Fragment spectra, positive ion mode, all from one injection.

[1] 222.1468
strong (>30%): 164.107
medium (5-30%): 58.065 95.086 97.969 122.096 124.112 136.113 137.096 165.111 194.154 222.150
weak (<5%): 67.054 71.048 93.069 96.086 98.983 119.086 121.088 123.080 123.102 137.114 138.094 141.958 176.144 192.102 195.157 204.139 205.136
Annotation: Composition C13H20NO2+; not identified further. Retention 9.7 min.

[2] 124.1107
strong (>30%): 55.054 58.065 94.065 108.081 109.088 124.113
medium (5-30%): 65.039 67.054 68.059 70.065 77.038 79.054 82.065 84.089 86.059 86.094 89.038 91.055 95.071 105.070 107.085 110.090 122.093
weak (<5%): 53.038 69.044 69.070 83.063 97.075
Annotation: Likely formula C8H13N ([M+H]+, ion C8H14N+). Retention 9.2 min.
Possible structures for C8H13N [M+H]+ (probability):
  12% 2,4,6-trimethyl-3,4-dihydropyridine, CC1=CC(C)CC(C)=N1
  12% 2,5,6-trimethyl-3,4-dihydropyridine, CC1=NC(C)=C(C)CC1
  7% 2,2,3-trimethyl-5-methylidene-1H-pyrrole, C=C1C=C(C)C(C)(C)N1
  69% not listed

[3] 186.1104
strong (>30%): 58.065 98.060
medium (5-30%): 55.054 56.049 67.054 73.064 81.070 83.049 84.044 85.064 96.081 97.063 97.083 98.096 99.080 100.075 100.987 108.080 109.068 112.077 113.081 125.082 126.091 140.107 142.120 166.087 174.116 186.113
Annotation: Composition C9H16NO3+; not identified further. Retention 9.7 min.

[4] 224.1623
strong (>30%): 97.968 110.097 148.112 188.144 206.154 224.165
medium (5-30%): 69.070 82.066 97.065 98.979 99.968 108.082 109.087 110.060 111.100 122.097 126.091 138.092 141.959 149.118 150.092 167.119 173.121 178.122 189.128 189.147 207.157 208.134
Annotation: Likely formula C13H21NO2 ([M+H]+, ion C13H22NO2+). Retention 9.5 min.

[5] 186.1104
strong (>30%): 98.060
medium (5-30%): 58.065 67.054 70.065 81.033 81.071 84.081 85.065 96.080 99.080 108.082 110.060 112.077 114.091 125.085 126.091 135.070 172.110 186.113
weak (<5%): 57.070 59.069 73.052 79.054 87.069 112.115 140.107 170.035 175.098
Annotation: Composition C9H16NO3+; not identified further. Retention 9.9 min.

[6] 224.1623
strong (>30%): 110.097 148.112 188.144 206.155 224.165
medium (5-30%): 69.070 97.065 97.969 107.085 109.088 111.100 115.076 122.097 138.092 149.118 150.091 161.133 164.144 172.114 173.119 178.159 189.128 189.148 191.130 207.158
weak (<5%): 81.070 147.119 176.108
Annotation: Likely formula C13H21NO2 ([M+H]+, ion C13H22NO2+). Retention 9.5 min.

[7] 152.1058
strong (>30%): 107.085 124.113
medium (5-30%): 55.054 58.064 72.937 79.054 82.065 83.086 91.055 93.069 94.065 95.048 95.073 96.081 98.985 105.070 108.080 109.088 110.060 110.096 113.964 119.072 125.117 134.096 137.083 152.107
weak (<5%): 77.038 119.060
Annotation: Composition C9H14NO+; not identified further. Retention 9.6 min.

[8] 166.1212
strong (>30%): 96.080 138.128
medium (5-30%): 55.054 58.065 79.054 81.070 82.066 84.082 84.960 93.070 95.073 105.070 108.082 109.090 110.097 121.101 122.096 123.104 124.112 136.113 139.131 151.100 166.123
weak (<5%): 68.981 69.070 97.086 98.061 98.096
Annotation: Composition C10H16NO+; not identified further. Retention 8.4 min.

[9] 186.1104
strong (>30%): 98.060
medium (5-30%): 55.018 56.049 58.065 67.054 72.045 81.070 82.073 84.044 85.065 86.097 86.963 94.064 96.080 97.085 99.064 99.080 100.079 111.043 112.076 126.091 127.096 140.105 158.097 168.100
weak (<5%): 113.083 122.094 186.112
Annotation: Composition C9H16NO3+; not identified further. Retention 9.8 min.

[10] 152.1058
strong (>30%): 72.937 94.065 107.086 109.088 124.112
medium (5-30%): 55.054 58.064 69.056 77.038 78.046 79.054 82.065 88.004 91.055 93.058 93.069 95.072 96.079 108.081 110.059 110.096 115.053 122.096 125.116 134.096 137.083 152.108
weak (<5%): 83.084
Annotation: Composition C9H14NO+; not identified further. Retention 9.3 min.

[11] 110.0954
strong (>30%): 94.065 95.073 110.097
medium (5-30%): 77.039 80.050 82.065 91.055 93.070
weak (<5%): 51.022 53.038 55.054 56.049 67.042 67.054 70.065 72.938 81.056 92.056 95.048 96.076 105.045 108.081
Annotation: Composition C7H12N+; not identified further. Retention 9.6 min.

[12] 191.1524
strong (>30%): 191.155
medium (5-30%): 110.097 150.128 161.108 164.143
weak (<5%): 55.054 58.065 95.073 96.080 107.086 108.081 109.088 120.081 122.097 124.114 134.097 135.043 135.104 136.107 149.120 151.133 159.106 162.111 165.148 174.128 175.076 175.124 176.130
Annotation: Composition C12H19N2+; not identified further. Retention 9.8 min.

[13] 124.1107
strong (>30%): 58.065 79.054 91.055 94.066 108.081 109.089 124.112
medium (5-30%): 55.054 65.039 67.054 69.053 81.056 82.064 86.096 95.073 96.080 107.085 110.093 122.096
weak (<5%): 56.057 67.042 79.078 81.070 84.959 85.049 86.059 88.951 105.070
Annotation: Likely formula C8H13N ([M+H]+, ion C8H14N+). Retention 9.6 min.
Possible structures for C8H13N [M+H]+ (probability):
  12% 2,4,6-trimethyl-3,4-dihydropyridine, CC1=CC(C)CC(C)=N1
  12% 2,5,6-trimethyl-3,4-dihydropyridine, CC1=NC(C)=C(C)CC1
  7% 2,2,3-trimethyl-5-methylidene-1H-pyrrole, C=C1C=C(C)C(C)(C)N1
  69% not listed

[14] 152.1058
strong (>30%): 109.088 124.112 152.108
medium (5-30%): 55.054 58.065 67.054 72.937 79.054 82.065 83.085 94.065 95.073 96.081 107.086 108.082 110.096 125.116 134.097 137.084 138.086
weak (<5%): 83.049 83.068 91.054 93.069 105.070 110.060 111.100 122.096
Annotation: Composition C9H14NO+; not identified further. Retention 9.2 min.

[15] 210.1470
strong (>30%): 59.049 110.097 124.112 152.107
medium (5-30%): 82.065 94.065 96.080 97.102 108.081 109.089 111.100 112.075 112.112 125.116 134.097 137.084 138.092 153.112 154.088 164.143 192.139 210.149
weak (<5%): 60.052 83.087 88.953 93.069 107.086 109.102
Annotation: Composition C12H20NO2+; not identified further. Retention 9.6 min.

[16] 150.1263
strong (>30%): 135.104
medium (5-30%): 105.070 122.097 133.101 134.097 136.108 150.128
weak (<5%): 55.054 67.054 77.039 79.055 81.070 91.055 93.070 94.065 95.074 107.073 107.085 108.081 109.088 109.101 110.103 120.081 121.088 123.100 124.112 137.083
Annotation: Composition C10H16N+; not identified further. Retention 9.9 min.

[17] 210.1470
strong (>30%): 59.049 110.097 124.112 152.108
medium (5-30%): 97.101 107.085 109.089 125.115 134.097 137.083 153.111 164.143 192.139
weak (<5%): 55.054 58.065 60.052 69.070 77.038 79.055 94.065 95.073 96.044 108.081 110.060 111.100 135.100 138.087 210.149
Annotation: Composition C12H20NO2+; not identified further. Retention 9.1 min.

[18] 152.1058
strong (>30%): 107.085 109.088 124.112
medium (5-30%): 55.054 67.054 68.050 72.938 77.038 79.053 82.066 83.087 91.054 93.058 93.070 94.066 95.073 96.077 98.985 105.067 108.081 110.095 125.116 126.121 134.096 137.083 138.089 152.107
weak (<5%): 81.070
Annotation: Composition C9H14NO+; not identified further. Retention 9.3 min.

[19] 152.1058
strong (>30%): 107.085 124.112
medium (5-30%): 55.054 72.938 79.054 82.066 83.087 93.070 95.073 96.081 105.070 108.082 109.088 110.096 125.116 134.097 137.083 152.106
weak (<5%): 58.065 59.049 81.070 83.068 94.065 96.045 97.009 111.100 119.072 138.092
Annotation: Composition C9H14NO+; not identified further. Retention 9.2 min.

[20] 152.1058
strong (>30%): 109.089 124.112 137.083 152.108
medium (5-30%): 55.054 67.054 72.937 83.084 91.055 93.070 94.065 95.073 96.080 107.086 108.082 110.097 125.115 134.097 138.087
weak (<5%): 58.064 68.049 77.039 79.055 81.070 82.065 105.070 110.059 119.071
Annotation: Composition C9H14NO+; not identified further. Retention 9.1 min.

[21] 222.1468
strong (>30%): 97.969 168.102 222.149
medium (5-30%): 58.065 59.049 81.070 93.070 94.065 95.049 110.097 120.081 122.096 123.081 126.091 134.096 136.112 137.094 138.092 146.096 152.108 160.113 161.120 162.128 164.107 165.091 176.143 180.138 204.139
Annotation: Composition C13H20NO2+; not identified further. Retention 10.0 min.

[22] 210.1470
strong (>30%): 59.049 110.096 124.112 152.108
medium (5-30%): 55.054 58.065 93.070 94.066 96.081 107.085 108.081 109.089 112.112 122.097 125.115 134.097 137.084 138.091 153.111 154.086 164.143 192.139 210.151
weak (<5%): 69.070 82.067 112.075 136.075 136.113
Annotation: Composition C12H20NO2+; not identified further. Retention 9.7 min.

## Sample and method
Species: Streptomyces sp.
Strain: CBMAI 2043
Material: mycelium
Project: Endophytic Streptomyces sp. CBMAI 2043
